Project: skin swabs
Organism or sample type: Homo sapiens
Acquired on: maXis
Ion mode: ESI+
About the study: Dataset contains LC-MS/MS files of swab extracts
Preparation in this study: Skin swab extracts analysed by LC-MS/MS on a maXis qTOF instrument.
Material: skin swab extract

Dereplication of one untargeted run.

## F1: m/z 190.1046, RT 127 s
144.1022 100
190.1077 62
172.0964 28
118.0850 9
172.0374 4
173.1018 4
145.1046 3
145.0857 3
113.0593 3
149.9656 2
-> Ion formula C8H16NO4+; adduct and structure open. Class: Carboxylic acids and derivatives. (p = 1.00).
Peak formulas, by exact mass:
  190.1077 precursor
  172.0964 C8H14NO3+ (H2O lost)
  144.1022 C7H14NO2+ (CH2O2 lost)
  118.0850 C5H12NO2+ (C3H4O2 lost)

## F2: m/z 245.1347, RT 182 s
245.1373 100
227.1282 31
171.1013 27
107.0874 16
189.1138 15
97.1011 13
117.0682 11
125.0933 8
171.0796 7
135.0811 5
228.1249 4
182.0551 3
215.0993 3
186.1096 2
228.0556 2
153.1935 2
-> Ion formula C12H21O5+; adduct and structure open. (p = 1.00).
Peak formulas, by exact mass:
  245.1373 precursor
  227.1282 C12H19O4+ (H2O lost)
  189.1138 C9H17O4+ (C3H4O lost)
  171.1013 C9H15O3+ (C3H6O2 lost)
  135.0811 C9H11O+
  117.0682 C9H9+
  97.1011 C7H13+

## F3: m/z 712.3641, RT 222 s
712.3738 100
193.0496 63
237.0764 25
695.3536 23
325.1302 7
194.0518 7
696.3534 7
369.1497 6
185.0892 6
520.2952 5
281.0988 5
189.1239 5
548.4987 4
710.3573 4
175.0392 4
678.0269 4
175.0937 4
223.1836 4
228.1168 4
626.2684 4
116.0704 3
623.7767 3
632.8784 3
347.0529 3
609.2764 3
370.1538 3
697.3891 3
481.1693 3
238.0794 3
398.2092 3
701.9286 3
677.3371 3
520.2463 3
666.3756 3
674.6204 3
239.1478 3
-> Level 4: C38H46FN9O4 | [M+H]+.
Peak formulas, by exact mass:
  712.3738 precursor
  695.3536 C38H44FN8O4+ (NH3 lost)
  677.3371 C38H42FN8O3+ (H2O + NH3 lost)
  626.2684 C32H33FN9O4+ (C6H14 lost)
  609.2764 C33H34FN8O3+
  116.0704 C5H10NO2+

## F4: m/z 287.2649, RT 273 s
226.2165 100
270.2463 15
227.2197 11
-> Likely formula C16H34N2O2 ([M+H]+, ion C16H35N2O2+). (p = 0.99).
Peak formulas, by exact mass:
  226.2165 C14H28NO+ (C2H7NO lost)
Structure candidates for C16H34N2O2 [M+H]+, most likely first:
  N-[2-(2-hydroxyethylamino)ethyl]dodecanamide, CCCCCCCCCCCC(=O)NCCNCCO 47%
  N-(2-aminoethyl)-N-(2-hydroxyethyl)dodecanamide, CCCCCCCCCCCC(=O)N(CCN)CCO 5%
  none of these 48%

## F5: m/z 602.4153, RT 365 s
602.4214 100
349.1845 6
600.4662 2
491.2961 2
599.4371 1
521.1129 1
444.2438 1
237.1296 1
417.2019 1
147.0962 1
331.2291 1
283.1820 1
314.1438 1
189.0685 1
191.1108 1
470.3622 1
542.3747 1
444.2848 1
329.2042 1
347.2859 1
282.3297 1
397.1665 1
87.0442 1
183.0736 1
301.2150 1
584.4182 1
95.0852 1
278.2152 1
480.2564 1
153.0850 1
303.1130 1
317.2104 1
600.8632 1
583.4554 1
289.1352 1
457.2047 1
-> Unassigned.

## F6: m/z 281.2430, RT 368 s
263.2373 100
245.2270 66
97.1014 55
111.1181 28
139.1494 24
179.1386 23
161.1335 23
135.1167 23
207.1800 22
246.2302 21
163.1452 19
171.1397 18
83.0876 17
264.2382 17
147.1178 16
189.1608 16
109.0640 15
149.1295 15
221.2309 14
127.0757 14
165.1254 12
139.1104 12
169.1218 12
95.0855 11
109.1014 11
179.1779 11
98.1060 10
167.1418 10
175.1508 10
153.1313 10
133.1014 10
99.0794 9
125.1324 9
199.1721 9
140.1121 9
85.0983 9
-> Ion formula C18H33O2+; adduct and structure open. Class: Fatty Acyls. (p = 1.00).
Peak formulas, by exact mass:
  263.2373 C18H31O+ (H2O lost)
  245.2270 C18H29+ (2 H2O lost)
  179.1779 C13H23+
  171.1397 C10H19O2+
  169.1218 C10H17O2+
  167.1418 C11H19O+
  165.1254 C11H17O+
  147.1178 C11H15+
  139.1494 C10H19+
  139.1104 C9H15O+
  135.1167 C10H15+
  133.1014 C10H13+
  127.0757 C7H11O2+
  125.1324 C9H17+
  111.1181 C8H15+
  109.1014 C8H13+
  109.0640 C7H9O+
  99.0794 C6H11O+
  97.1014 C7H13+
  95.0855 C7H11+

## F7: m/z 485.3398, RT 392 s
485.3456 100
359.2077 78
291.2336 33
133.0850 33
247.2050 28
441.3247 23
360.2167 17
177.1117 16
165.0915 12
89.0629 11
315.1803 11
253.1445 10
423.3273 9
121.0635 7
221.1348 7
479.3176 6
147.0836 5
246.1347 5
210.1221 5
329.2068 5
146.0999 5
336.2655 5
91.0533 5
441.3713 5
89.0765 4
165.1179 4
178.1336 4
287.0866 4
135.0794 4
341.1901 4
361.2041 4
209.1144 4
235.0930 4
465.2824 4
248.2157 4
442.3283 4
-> Likely formula C27H48O7 ([M+H]+, ion C27H49O7+). Class: Benzene and substituted derivatives. (p = 0.92).
Peak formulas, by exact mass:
  485.3456 precursor
  441.3247 C25H45O6+ (C2H4O lost)
  359.2077 C18H31O7+
  315.1803 C16H27O6+
  291.2336 C19H31O2+
  253.1445 C14H21O4+
  247.2050 C17H27O+
  221.1348 C17H17+
  165.0915 C10H13O2+
  135.0794 C9H11O+
  121.0635 C8H9O+
  91.0533 C7H7+
Structure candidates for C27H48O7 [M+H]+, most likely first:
  CCCCCCC(C)(C)c1ccc(OCCOCCOCCOCCOCCOCCO)cc1 51%
  CCCCCCCCCc1ccc(OCCOCCOCCOCCOCCOCCO)cc1 4%
  none of these 45%

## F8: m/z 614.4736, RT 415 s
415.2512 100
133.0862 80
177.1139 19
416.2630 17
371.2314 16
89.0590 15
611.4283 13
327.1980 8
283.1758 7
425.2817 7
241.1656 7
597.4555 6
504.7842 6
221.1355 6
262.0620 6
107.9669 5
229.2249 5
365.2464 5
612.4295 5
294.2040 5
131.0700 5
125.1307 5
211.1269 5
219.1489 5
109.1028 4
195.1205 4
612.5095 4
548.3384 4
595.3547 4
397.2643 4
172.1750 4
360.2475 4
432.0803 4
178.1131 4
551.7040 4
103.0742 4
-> Formula only (level 4): C38H63NO5, [M+H]+.
Peak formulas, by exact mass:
  597.4555 C38H61O5+ (NH3 lost)
  415.2512 C25H35O5+
  294.2040 C17H28NO3+
  195.1205 C8H19O5+
  131.0700 C6H11O3+
  125.1307 C9H17+
  109.1028 C8H13+

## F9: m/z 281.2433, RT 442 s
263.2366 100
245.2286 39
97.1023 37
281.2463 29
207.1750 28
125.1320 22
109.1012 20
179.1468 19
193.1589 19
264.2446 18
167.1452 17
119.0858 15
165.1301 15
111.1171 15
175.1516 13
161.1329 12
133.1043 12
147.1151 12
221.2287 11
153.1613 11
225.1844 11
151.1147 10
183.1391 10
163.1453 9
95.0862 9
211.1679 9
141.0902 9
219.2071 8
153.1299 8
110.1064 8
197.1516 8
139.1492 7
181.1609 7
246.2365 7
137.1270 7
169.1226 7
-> Ion formula C18H33O2+; adduct and structure open. Class: Fatty Acyls. (p = 1.00).
Peak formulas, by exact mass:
  281.2463 precursor
  263.2366 C18H31O+ (H2O lost)
  245.2286 C18H29+ (2 H2O lost)
  225.1844 C14H25O2+ (C4H8 lost)
  221.2287 C16H29+ (C2H4O2 lost)
  211.1679 C13H23O2+ (C5H10 lost)
  207.1750 C14H23O+ (C4H10O lost)
  197.1516 C12H21O2+ (C6H12 lost)
  193.1589 C13H21O+ (C5H12O lost)
  183.1391 C11H19O2+ (C7H14 lost)
  169.1226 C10H17O2+
  147.1151 C11H15+
  141.0902 C8H13O2+
  139.1492 C10H19+
  125.1320 C9H17+
  119.0858 C9H11+
  111.1171 C8H15+
  109.1012 C8H13+
  97.1023 C7H13+
  95.0862 C7H11+

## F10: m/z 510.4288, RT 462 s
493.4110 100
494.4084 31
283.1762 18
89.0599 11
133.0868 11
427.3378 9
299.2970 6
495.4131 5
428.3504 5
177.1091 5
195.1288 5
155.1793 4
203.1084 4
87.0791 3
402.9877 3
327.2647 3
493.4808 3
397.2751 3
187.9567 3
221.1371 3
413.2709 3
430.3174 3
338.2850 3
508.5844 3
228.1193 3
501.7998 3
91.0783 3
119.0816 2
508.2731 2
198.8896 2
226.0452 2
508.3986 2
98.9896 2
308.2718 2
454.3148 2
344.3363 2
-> Ion formula C27H60NO7+; adduct and structure open. Class: Organooxygen compounds. (p = 0.99).
Peak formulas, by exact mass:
  494.4084 C26H56NO7+ (CH4 lost)
  493.4110 C27H57O7+ (NH3 lost)
  283.1762 C12H27O7+
